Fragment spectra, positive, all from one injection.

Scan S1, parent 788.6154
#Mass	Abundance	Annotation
87.043	468
109.097	521
124.091	1870
125.000	475	C2H6O4P+
125.074	621
127.129	536
135.118	460
177.127	452	C12H17O+
178.094	490
183.159	636
184.073	10000	C5H15NO4P+
185.077	1050
190.893	475
359.207	513
450.738	452
524.393	544
605.549	1004	C39H73O4+ loss of C5H14NO4P
606.553	881
619.527	444	C39H71O5+ loss of C5H16NO3P
729.584	452	C42H82O7P+ loss of C2H5NO
786.579	567
788.610	667	C44H87NO8P+ precursor
-> [M+H]+ of PC 36:1, C44H86NO8P (rule-based lipid annotation). Retention time: 594 s.

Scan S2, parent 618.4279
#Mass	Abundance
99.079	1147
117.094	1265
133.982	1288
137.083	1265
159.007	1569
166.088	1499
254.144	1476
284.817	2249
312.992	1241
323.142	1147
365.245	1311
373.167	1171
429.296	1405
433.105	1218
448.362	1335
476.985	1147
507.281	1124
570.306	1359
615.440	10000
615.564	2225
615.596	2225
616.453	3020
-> No confident match or formula. Retention time: 578 s.

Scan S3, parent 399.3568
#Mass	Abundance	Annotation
85.064	460	C5H9O+
85.099	554
95.086	494	C7H11+
109.099	844
155.193	460
161.089	528
189.930	494
196.997	520
203.203	613
236.934	588
239.237	528	C16H31O+ loss of C7H16N2O2
240.275	784
274.030	588
296.294	10000	C19H38NO+ loss of C4H9NO2
296.353	443
297.298	4429
298.237	494	C17H32NO3+ loss of C6H15N
298.301	477
313.203	460
321.218	528
357.160	451
379.313	486
-> Ion C23H47N2O3+, likely [M+H]+ of C23H46N2O3; structure open. Class: Carboxylic acids and derivatives. Estimated probability 0.99. Retention time: 406 s.
Candidates for C23H46N2O3 [M+H]+, with the chance of each: pendecamaine, CCCCCCCCCCCCCCCC(=O)NCCC[N+](C)(C)CC(=O)[O-], p=49%; not listed, p=51%

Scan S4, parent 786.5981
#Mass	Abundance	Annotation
165.926	1404
184.074	10000	C5H15NO4P+
185.088	1346
195.099	1433
276.008	1404
339.286	1805
345.004	1548
358.209	1404
405.339	1691
406.997	1661
407.242	1805
462.034	1261
472.796	1519
483.825	1433
513.347	1261
526.382	1232
605.633	1232
618.943	1404
628.141	1748
634.389	1519
639.034	2148
673.383	1261
-> Lipid: PC 36:2 (C44H84NO8P, [M+H]+). Retention time: 484 s.

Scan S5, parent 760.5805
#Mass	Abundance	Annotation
184.074	10000	C5H15NO4P+
185.080	1272
199.050	1298
219.101	1476	C13H15O3+
330.765	1247
341.303	1399
393.784	1527
401.111	1553
458.043	1272
464.220	1221
465.081	1171
465.167	1375
542.178	1375
543.141	1323
545.056	1985
577.515	1298
611.227	1171
612.530	1680
698.506	1171
720.975	1375
757.399	1399
760.581	1375	C42H83NO8P+ precursor
-> Lipid: PC 34:1 (C42H82NO8P, [M+H]+). Retention time: 453 s.

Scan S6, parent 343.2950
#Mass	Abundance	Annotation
80.898	986
97.111	732
105.035	972
109.105	845
119.083	789
122.108	718
128.061	634
145.067	746
146.110	831
146.998	746
183.172	1226
184.174	775
188.823	634
194.065	732
205.080	690
215.874	704
228.973	775
240.231	10000	C15H30NO+ loss of C4H9NO2
241.237	2590
241.728	662
242.239	690
303.178	634
-> The ion is C19H39N2O3+. Class: Carboxylic acids and derivatives. Estimated probability 0.98. Retention time: 330 s.

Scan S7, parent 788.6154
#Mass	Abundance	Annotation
92.931	759
101.112	732
135.002	985
147.109	786
175.135	719
184.073	10000	C5H15NO4P+
185.078	839
256.959	732
267.156	839
305.202	759
326.300	812
353.189	919
358.867	759
371.157	786
453.358	759	C27H49O5+
461.363	799
602.096	826
603.530	786
605.548	1265	C39H73O4+ loss of C5H14NO4P
606.386	759
606.551	1465
646.481	772	C35H69NO7P+ loss of C9H18O
-> Fragments are those of a phosphatidylcholine. Mass fits PC 36:1, C44H86NO8P, as [M+H]+. Retention time: 529 s.

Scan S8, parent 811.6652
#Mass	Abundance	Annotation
151.106	836
184.074	10000	C5H15NO4P+
184.118	1053
185.072	1890
207.999	1605	C5H7NO6P+
209.019	769
225.813	769
231.156	1137
233.173	903
266.945	786
315.194	953
333.202	753
366.994	936
388.935	820
390.937	769
554.958	820
595.093	769
605.368	803
749.596	853	C44H82N2O5P+ loss of C3H10O
753.492	836
809.481	903
811.667	1237	C47H92N2O6P+ precursor
-> [M+H]+ of SM 42:3;O2, C47H91N2O6P (rule-based lipid annotation). Retention time: 561 s.

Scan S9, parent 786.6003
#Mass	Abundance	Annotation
75.109	864
86.100	726
107.971	726
156.088	901
157.123	688	C9H17O2+
184.074	10000	C5H15NO4P+
185.077	1064
298.221	751
353.047	651
384.090	714
417.308	864
423.327	688	C29H43O2+
452.200	751
601.511	739
603.517	776
605.548	851	C39H73O4+ loss of C5H12NO4P
605.598	663
642.616	663	C43H80NO2+ loss of CH5O6P
690.627	726
726.500	789
733.509	839
782.657	1064
-> Level 3: PC 36:2 | C44H84NO8P | [M+H]+. Retention time: 527 s.

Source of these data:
Species: Mus musculus
Mass spectrometer: maXis
Preparation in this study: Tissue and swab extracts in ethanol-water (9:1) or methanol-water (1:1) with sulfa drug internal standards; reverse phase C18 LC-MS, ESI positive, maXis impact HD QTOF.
Health: healthy
Extract: ethanol-water (9:1)
Method: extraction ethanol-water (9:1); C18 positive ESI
Genotype: specific pathogen free
Sex: female
Title: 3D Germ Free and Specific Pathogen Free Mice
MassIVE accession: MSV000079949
